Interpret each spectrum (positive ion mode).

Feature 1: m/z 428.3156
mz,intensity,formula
95.0885,2,
103.0537,3,
105.0686,2,
120.0809,100,C8H10N+
121.0834,10,
121.1036,2,
131.0515,4,
133.1039,3,
143.0859,2,
149.0592,6,C9H9O2+
149.0961,22,C10H13O+
163.1474,2,
165.0924,5,
166.0865,34,C9H12NO2+
167.0833,2,
175.1128,2,
177.0916,2,
189.0102,2,
189.1271,10,C13H17O+
203.1424,2,
413.3760,2,
426.2870,2,
What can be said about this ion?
Ion C27H42NO3+, likely [M+H]+ of C27H41NO3; structure open. Estimated probability 0.96. Elutes at 478 s.

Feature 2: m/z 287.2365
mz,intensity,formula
91.0554,28,
93.0715,9,
105.0705,100,C8H9+
115.0555,10,
117.0700,32,C9H9+
119.0848,12,C9H11+
128.0611,12,C10H8+•
129.0687,29,
131.0856,55,C10H11+
141.0742,9,
143.0860,21,C11H11+
145.1001,26,
157.1012,43,C12H13+
185.1304,11,
199.1476,14,C15H19+
201.1631,9,C15H21+
203.1787,11,C15H23+
213.1641,9,C16H21+
243.2103,10,C18H27+
269.2252,20,
270.2290,9,
287.2364,17,C20H31O+ precursor
Best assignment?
Ion formula C20H31O+; adduct and structure open. Estimated probability 1.00. Elutes at 472 s.

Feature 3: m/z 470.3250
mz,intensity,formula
105.0703,3,
117.0687,3,
119.0477,7,
119.0810,3,
121.1015,4,
123.0434,22,C7H7O2+
131.0854,5,C10H11+
135.1156,3,
136.0757,100,C8H10NO+
137.0783,7,
145.1028,4,
147.0436,12,C9H7O2+
163.1083,3,
163.1517,3,
165.0545,79,C9H9O3+
166.0581,8,
173.1309,3,
175.1478,3,
182.0812,40,C9H12NO3+
263.2329,3,
289.2507,4,
468.3936,3,
Annotation?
Ion C29H44NO4+, likely [M+H]+ of C29H43NO4; structure open. Class: Carboxylic acids and derivatives. Estimated probability 0.97. Elutes at 447 s.

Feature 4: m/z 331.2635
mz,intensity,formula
91.0564,32,
93.0711,34,
95.0851,33,C7H11+
105.0697,75,C8H9+
107.0871,32,
119.0876,73,
121.1005,59,C9H13+
131.0855,61,C10H11+
133.1006,100,C10H13+
135.1172,34,C10H15+
145.1031,38,
147.1175,73,C11H15+
161.1324,76,C12H17+
163.1463,23,
173.1297,26,
175.1488,44,C13H19+
189.1646,35,C14H21+
195.1389,33,C12H19O2+
203.1801,31,C15H23+
261.1843,24,C17H25O2+
275.2014,26,C18H27O2+
331.2613,59,C22H35O2+ precursor
Identity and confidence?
Ion formula C22H35O2+; adduct and structure open. Estimated probability 1.00. Elutes at 479 s.

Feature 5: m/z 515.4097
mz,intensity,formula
95.0871,12,
121.1026,8,
127.0769,17,
133.1008,21,C10H13+
137.1312,13,
151.1505,8,
169.0963,8,
173.1326,12,C13H17+
199.1469,9,
203.1421,9,C14H19O+
207.1744,100,C14H23O+
208.1790,11,
209.1535,43,C13H21O2+
231.1793,9,
233.1854,11,
243.2048,10,
279.2323,13,C18H31O2+
315.2258,9,
333.2768,8,
341.2434,8,
371.3005,12,
515.4053,8,C33H55O4+ precursor
Best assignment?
Ion formula C33H55O4+; adduct and structure open. Estimated probability 0.96. Elutes at 555 s.

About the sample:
Organism or sample type: Mus musculus
Mass spectrometer: impact
Study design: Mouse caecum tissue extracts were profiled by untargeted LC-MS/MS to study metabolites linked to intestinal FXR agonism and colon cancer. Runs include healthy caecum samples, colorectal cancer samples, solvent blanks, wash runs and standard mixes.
Material: caecum tissue
Health: healthy
Method: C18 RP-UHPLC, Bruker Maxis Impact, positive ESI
Extract: methanol-water (1:1)
Title: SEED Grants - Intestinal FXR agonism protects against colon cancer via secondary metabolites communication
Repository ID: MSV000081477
